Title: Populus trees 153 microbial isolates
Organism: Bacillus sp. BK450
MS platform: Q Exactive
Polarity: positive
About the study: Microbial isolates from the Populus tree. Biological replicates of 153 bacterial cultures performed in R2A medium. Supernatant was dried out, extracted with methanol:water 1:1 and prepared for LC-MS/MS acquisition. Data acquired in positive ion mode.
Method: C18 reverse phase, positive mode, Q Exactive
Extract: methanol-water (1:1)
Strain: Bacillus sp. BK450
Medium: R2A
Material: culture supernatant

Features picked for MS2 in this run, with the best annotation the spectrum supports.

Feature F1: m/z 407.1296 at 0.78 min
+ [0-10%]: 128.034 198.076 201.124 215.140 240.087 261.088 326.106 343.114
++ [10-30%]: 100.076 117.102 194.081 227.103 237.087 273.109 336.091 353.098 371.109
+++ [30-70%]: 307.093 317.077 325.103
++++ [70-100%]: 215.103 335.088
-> Ion C15H23N2O11+, likely [M+H]+ of C15H22N2O11; structure open.
Peak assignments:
  100.076 C5H10NO+
  117.102 C5H13N2O+
  128.034 C5H6NO3+
  194.081 C10H12NO3+
  198.076 C9H12NO4+
  201.124 C9H17N2O3+
  215.103 C9H15N2O4+
  215.140 C10H19N2O3+
  227.103 C10H15N2O4+
  237.087 C11H13N2O4+
  240.087 C11H14NO5+
  261.088 C13H13N2O4+
  273.109 C11H17N2O6+
  307.093 C14H15N2O6+
  317.077 C15H13N2O6+
  325.103 C14H17N2O7+
  335.088 C15H15N2O7+
  343.114 C14H19N2O8+
  353.098 C15H17N2O8+
  371.109 C15H19N2O9+

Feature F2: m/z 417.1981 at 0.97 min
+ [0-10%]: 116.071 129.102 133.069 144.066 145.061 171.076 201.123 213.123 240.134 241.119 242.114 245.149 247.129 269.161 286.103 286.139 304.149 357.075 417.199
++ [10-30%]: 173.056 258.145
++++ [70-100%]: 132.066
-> Ion C17H29N4O8+, likely [M+H]+ of C17H28N4O8; structure open.
Possible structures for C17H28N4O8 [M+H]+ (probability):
  CCC(C)C(NC(=O)C(CC(=O)O)NC(=O)CN)C(=O)N1CC(O)CC1C(=O)O (in silico), p=0.15
  other, p=0.85
Peak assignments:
  129.102 C6H13N2O+
  132.066 C5H10NO3+
  171.076 C7H11N2O3+
  173.056 C6H9N2O4+
  201.123 C9H17N2O3+
  240.134 C11H18N3O3+
  241.119 C11H17N2O4+
  242.114 C10H16N3O4+
  247.129 C10H19N2O5+
  258.145 C11H20N3O4+
  286.103 C11H16N3O6+
  286.139 C12H20N3O5+
  417.199 C17H29N4O8+ precursor

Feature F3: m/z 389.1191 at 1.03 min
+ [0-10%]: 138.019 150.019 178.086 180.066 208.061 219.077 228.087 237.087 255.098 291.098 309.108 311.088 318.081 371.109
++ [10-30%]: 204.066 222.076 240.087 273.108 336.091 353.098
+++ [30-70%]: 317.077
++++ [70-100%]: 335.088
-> Ion C15H21N2O10+, likely [M+H]+ of C15H20N2O10; structure open.
Peak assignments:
  138.019 C6H4NO3+
  150.019 C7H4NO3+
  204.066 C11H10NO3+
  222.076 C11H12NO4+
  237.087 C11H13N2O4+
  240.087 C11H14NO5+
  255.098 C11H15N2O5+
  273.108 C11H17N2O6+
  317.077 C15H13N2O6+
  335.088 C15H15N2O7+
  353.098 C15H17N2O8+
  371.109 C15H19N2O9+

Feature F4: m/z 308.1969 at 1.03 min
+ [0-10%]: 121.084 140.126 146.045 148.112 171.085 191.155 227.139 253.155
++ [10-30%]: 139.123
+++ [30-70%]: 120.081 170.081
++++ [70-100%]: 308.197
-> Ion formula C16H26N3O3+; adduct and structure open.
Peak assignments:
  120.081 C8H10N+
  139.123 C8H15N2+
  170.081 C8H12NO3+
  227.139 C11H19N2O3+
  308.197 C16H26N3O3+ precursor

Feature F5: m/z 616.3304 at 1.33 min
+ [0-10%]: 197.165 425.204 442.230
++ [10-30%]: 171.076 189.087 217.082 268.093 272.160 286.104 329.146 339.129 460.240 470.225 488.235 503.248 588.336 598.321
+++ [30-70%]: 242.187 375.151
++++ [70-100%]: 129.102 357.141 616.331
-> Ion C26H46N7O10+, likely [M+H]+ of C26H45N7O10; structure open.
Peak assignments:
  129.102 C6H13N2O+
  171.076 C7H11N2O3+
  189.087 C7H13N2O4+
  197.165 C11H21N2O+
  217.082 C8H13N2O5+
  242.187 C12H24N3O2+
  268.093 C11H14N3O5+
  272.160 C12H22N3O4+
  329.146 C13H21N4O6+
  357.141 C14H21N4O7+
  375.151 C14H23N4O8+
  425.204 C19H29N4O7+
  442.230 C19H32N5O7+
  460.240 C19H34N5O8+
  470.225 C20H32N5O8+
  488.235 C20H34N5O9+
  588.336 C25H46N7O9+
  598.321 C26H44N7O9+
  616.331 C26H46N7O10+ precursor

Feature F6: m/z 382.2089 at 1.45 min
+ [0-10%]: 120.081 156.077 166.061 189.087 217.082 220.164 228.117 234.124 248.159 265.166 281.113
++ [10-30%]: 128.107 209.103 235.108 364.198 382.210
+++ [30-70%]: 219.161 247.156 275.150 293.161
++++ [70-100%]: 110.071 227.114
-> Ion C17H28N5O5+, likely [M+H]+ of C17H27N5O5; structure open. Class: Polypeptides.
Peak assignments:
  110.071 C5H8N3+
  120.081 C8H10N+
  128.107 C7H14NO+
  156.077 C6H10N3O2+
  166.061 C7H8N3O2+
  189.087 C7H13N2O4+
  209.103 C9H13N4O2+
  217.082 C8H13N2O5+
  219.161 C12H19N4+
  227.114 C9H15N4O3+
  234.124 C12H16N3O2+
  235.108 C12H15N2O3+
  247.156 C13H19N4O+
  265.166 C13H21N4O2+
  275.150 C14H19N4O2+
  281.113 C13H17N2O5+
  293.161 C14H21N4O3+
  364.198 C17H26N5O4+
  382.210 C17H28N5O5+ precursor

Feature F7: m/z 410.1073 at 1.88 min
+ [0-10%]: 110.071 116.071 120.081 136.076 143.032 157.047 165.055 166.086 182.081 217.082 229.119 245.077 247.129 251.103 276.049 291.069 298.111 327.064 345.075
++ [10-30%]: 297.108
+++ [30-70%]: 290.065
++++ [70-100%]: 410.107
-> Ion C17H17N5NaO6+, likely [M+Na]+ of C17H17N5O6; structure open.
Possible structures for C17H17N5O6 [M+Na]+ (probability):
  Cc1cc2nc3c(=O)[nH]c(=O)nc-3n(CC(O)C(O)C(O)CO)c2cc1C#N, p=0.11
  other, p=0.89
Peak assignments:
  110.071 C5H8N3+
  120.081 C8H10N+
  136.076 C8H10NO+
  143.032 C4H8NaO4+
  182.081 C9H12NO3+
  217.082 C8H13N2O5+
  251.103 C12H15N2O4+
  410.107 C17H17N5NaO6+ precursor

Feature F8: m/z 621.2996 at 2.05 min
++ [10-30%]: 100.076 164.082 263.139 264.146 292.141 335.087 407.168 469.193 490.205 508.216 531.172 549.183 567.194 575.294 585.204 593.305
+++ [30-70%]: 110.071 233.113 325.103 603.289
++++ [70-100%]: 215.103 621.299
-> Formula only (level 4): C33H38F2N6O4, [M+H]+.
Peak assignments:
  100.076 C5H10NO+
  110.071 C5H8N3+
  164.082 C8H10N3O+
  215.103 C9H15N2O4+
  233.113 C15H15F2+
  263.139 C14H19N2O3+
  264.146 C12H18N5O2+
  292.141 C13H18N5O3+
  407.168 C23H21F2N4O+
  575.294 C32H37F2N6O2+
  593.305 C32H39F2N6O3+
  603.289 C33H37F2N6O3+
  621.299 C33H39F2N6O4+ precursor

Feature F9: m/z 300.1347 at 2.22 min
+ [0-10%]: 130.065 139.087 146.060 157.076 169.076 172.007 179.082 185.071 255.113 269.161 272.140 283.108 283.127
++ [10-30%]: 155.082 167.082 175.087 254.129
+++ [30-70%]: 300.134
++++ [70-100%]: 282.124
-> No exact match. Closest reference: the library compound, CC(C)CC1NC(=O)C2CC3(O)c4ccccc4NC3N2C1=O ([M+H]+ 316.1656), shifted by -16.0313 (-CH4). That gives C16H17N3O3 ([M+H]+). The link is tentative.
Peak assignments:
  130.065 C9H8N+
  139.087 C7H11N2O+
  146.060 C9H8NO+
  155.082 C7H11N2O2+
  157.076 C10H9N2+
  167.082 C8H11N2O2+
  169.076 C11H9N2+
  175.087 C10H11N2O+
  179.082 C9H11N2O2+
  185.071 C11H9N2O+
  254.129 C15H16N3O+
  255.113 C15H15N2O2+
  272.140 C15H18N3O2+
  282.124 C16H16N3O2+
  300.134 C16H18N3O3+ precursor

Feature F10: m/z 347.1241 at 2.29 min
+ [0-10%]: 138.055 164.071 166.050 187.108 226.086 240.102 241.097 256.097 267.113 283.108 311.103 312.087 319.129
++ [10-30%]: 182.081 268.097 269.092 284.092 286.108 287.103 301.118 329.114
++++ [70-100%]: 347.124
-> Ion C17H19N2O6+, likely [M+H]+ of C17H18N2O6; structure open.
Peak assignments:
  138.055 C7H8NO2+
  164.071 C9H10NO2+
  166.050 C8H8NO3+
  182.081 C9H12NO3+
  226.086 C14H12NO2+
  240.102 C15H14NO2+
  241.097 C14H13N2O2+
  256.097 C15H14NO3+
  267.113 C16H15N2O2+
  268.097 C16H14NO3+
  269.092 C15H13N2O3+
  283.108 C16H15N2O3+
  284.092 C16H14NO4+
  286.108 C16H16NO4+
  287.103 C15H15N2O4+
  301.118 C16H17N2O4+
  311.103 C17H15N2O4+
  312.087 C17H14NO5+
  319.129 C16H19N2O5+
  329.114 C17H17N2O5+
  347.124 C17H19N2O6+ precursor

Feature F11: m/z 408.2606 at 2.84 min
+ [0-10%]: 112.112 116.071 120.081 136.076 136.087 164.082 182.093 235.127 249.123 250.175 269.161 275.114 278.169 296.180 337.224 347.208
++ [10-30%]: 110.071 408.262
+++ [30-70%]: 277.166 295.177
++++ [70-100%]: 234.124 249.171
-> Ion C20H34N5O4+, likely [M+H]+ of C20H33N5O4; structure open.
Peak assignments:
  110.071 C5H8N3+
  120.081 C8H10N+
  136.076 C8H10NO+
  136.087 C7H10N3+
  234.124 C12H16N3O2+
  249.171 C13H21N4O+
  269.161 C12H21N4O3+
  277.166 C14H21N4O2+
  295.177 C14H23N4O3+
  347.208 C18H27N4O3+
  408.262 C20H34N5O4+ precursor

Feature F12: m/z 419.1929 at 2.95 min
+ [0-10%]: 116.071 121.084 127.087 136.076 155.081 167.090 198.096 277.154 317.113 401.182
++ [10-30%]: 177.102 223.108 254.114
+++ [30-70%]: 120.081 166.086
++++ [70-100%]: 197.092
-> Ion C20H27N4O6+, likely [M+H]+ of C20H26N4O6; structure open.
Peak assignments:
  120.081 C8H10N+
  127.087 C6H11N2O+
  166.086 C9H12NO2+
  177.102 C10H13N2O+
  197.092 C9H13N2O3+
  223.108 C11H15N2O3+
  254.114 C11H16N3O4+
  401.182 C20H25N4O5+

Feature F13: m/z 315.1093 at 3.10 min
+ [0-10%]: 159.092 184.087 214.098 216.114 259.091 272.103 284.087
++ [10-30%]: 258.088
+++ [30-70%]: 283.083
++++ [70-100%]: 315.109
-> Ion C15H15N4O4+, likely [M+H]+ of C15H14N4O4; structure open.
Peak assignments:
  159.092 C10H11N2+
  184.087 C11H10N3+
  214.098 C12H12N3O+
  216.114 C12H14N3O+
  258.088 C13H12N3O3+
  272.103 C14H14N3O3+
  283.083 C14H11N4O3+
  315.109 C15H15N4O4+ precursor

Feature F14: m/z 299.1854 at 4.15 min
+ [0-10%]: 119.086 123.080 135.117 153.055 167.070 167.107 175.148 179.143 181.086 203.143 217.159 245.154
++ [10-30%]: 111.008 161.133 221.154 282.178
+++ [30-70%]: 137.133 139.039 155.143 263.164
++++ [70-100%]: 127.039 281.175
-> Ion formula C16H27O5+; adduct and structure open.
Peak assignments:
  111.008 C5H3O3+
  119.086 C9H11+
  123.080 C8H11O+
  127.039 C6H7O3+
  135.117 C10H15+
  137.133 C10H17+
  139.039 C7H7O3+
  153.055 C8H9O3+
  155.143 C10H19O+
  161.133 C12H17+
  167.070 C9H11O3+
  167.107 C10H15O2+
  175.148 C13H19+
  179.143 C12H19O+
  181.086 C10H13O3+
  203.143 C14H19O+
  217.159 C15H21O+
  221.154 C14H21O2+
  245.154 C16H21O2+
  263.164 C16H23O3+
  281.175 C16H25O4+

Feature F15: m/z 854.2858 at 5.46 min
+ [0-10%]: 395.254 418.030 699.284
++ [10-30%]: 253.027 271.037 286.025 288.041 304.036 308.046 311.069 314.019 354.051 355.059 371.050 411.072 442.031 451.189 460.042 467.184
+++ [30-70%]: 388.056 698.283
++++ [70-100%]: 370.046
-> Not annotated.

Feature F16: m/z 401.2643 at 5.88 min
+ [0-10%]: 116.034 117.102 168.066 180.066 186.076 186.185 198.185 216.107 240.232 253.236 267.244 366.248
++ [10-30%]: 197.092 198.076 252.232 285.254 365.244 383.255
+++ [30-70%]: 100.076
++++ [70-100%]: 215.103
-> Ion C20H37N2O6+, likely [M+H]+ of C20H36N2O6; structure open.
Peak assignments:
  100.076 C5H10NO+
  117.102 C5H13N2O+
  168.066 C8H10NO3+
  180.066 C9H10NO3+
  186.185 C11H24NO+
  197.092 C9H13N2O3+
  198.076 C9H12NO4+
  198.185 C12H24NO+
  215.103 C9H15N2O4+
  240.232 C15H30NO+
  252.232 C16H30NO+
  285.254 C16H33N2O2+
  365.244 C20H33N2O4+
  383.255 C20H35N2O5+

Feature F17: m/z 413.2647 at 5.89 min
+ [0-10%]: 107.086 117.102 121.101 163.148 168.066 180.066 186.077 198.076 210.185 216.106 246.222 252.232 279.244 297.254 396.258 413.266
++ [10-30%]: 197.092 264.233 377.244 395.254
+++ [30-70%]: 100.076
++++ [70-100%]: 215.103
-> Ion C21H37N2O6+, likely [M+H]+ of C21H36N2O6; structure open.
Peak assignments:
  100.076 C5H10NO+
  117.102 C5H13N2O+
  163.148 C12H19+
  180.066 C9H10NO3+
  197.092 C9H13N2O3+
  198.076 C9H12NO4+
  210.185 C13H24NO+
  215.103 C9H15N2O4+
  252.232 C16H30NO+
  264.233 C17H30NO+
  297.254 C17H33N2O2+
  377.244 C21H33N2O4+
  395.254 C21H35N2O5+
  413.266 C21H37N2O6+ precursor

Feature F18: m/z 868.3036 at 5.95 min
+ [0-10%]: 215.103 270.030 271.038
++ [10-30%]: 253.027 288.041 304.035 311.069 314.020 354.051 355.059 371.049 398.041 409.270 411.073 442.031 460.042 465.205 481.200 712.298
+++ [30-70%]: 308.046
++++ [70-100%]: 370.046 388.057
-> Unknown.

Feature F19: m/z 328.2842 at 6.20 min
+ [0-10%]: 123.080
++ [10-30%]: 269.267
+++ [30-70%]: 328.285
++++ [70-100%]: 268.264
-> Ion formula C19H38NO3+; adduct and structure open.
Peak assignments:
  268.264 C17H34NO+
  328.285 C19H38NO3+ precursor

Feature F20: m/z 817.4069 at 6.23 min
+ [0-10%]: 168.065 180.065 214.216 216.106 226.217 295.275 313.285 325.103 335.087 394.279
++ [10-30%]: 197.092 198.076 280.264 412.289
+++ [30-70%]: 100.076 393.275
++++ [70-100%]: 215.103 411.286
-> No confident match or formula.
